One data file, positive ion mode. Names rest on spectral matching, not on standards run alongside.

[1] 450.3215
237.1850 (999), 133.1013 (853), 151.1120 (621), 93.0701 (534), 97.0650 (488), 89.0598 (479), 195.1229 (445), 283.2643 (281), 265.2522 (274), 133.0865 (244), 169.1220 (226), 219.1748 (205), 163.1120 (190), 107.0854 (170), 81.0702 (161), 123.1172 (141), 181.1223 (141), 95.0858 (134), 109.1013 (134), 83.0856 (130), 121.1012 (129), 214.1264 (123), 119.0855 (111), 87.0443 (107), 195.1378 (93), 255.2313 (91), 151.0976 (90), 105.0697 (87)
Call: Ion formula C26H44NO5+; adduct and structure open. RT 10.8 min.
Fragment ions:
- 283.2643 C18H35O2+
- 265.2522 C18H33O+
- 255.2313 C16H31O2+
- 237.1850 C15H25O2+
- 219.1748 C15H23O+
- 195.1378 C12H19O2+
- 195.1229 C8H19O5+
- 181.1223 C11H17O2+
- 169.1220 C10H17O2+
- 163.1120 C11H15O+
- 151.1120 C10H15O+
- 123.1172 C9H15+
- 121.1012 C9H13+
- 119.0855 C9H11+
- 109.1013 C8H13+
- 107.0854 C8H11+
- 105.0697 C8H9+
- 97.0650 C6H9O+
- 95.0858 C7H11+
- 93.0701 C7H9+
- 87.0443 C4H7O2+
- 83.0856 C6H11+
- 81.0702 C6H9+

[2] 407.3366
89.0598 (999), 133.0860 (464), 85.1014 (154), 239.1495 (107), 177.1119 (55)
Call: [M+H]+ of C22H46O6. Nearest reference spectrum Laureth-5, CCCCCCCCCCCCOCCOCCOCCOCCOCCO; the fit is partial, so an isomer is as likely. Chain isomers are possible. RT 10.7 min.
Fragment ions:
- 239.1495 C10H23O6+
- 85.1014 C6H13+

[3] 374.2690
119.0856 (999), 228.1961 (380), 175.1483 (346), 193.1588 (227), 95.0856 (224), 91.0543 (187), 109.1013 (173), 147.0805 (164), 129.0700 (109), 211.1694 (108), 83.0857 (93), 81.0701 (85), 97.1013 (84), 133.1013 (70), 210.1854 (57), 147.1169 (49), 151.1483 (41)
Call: Ion formula C23H36NO3+; adduct and structure open. RT 10.7 min.
Fragment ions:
- 228.1961 C13H26NO2+
- 211.1694 C13H23O2+
- 210.1854 C13H24NO+
- 193.1588 C13H21O+
- 175.1483 C13H19+
- 151.1483 C11H19+
- 147.1169 C11H15+
- 147.0805 C10H11O+
- 129.0700 C10H9+
- 119.0856 C9H11+
- 109.1013 C8H13+
- 97.1013 C7H13+
- 95.0856 C7H11+
- 91.0543 C7H7+
- 83.0857 C6H11+
- 81.0701 C6H9+

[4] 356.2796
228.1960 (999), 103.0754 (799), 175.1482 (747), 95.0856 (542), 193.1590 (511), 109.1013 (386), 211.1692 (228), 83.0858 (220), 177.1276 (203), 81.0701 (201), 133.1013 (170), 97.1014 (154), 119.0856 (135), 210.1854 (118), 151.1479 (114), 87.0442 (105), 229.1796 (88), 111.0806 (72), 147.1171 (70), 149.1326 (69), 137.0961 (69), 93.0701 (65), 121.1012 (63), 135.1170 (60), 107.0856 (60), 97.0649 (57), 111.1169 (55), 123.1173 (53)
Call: Best ion formula, uncertain: C20H38NO4+. RT 10.8 min.
Fragment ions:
- 229.1796 C13H25O3+
- 228.1960 C13H26NO2+
- 211.1692 C13H23O2+
- 210.1854 C13H24NO+
- 193.1590 C13H21O+
- 177.1276 C12H17O+
- 175.1482 C13H19+
- 151.1479 C11H19+
- 149.1326 C11H17+
- 147.1171 C11H15+
- 137.0961 C9H13O+
- 135.1170 C10H15+
- 123.1173 C9H15+
- 121.1012 C9H13+
- 119.0856 C9H11+
- 111.1169 C8H15+
- 111.0806 C7H11O+
- 109.1013 C8H13+
- 107.0856 C8H11+
- 103.0754 C5H11O2+
- 97.1014 C7H13+
- 97.0649 C6H9O+
- 95.0856 C7H11+
- 93.0701 C7H9+
- 87.0442 C4H7O2+
- 83.0858 C6H11+
- 81.0701 C6H9+

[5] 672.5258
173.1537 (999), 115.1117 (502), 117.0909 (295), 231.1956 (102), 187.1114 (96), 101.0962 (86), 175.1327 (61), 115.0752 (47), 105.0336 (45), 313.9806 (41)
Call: C34H74NO11+; most likely C34H70O11 as [M+NH4]+. No structure assigned. Class: Organooxygen compounds. RT 10.8 min.
Possible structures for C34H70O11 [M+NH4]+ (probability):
- 15% CCCCOC(C)COC(C)COC(C)COC(C)COC(C)COC(C)COC(C)COC(C)COC(C)COC(C)CO
- 12% CCCCOCC(C)OCC(C)OCC(C)OCC(C)OCC(C)OCC(C)OCC(C)OCC(C)OCC(C)OCC(C)O (in silico)
- 73% other
Fragment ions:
- 231.1956 C13H27O3+
- 187.1114 C13H15O+
- 175.1327 C9H19O3+
- 173.1537 C10H21O2+
- 117.0909 C6H13O2+
- 115.1117 C7H15O+
- 115.0752 C6H11O2+
- 105.0336 C7H5O+
- 101.0962 C6H13O+

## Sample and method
Source given for the study: Ocean Environmental Samples
Mass spectrometer: Q Exactive
Method: Q Exactive LC-MS
Project: 220420 PlumesBlooms EnvMetabOrbi
Keywords: Ocean
MassIVE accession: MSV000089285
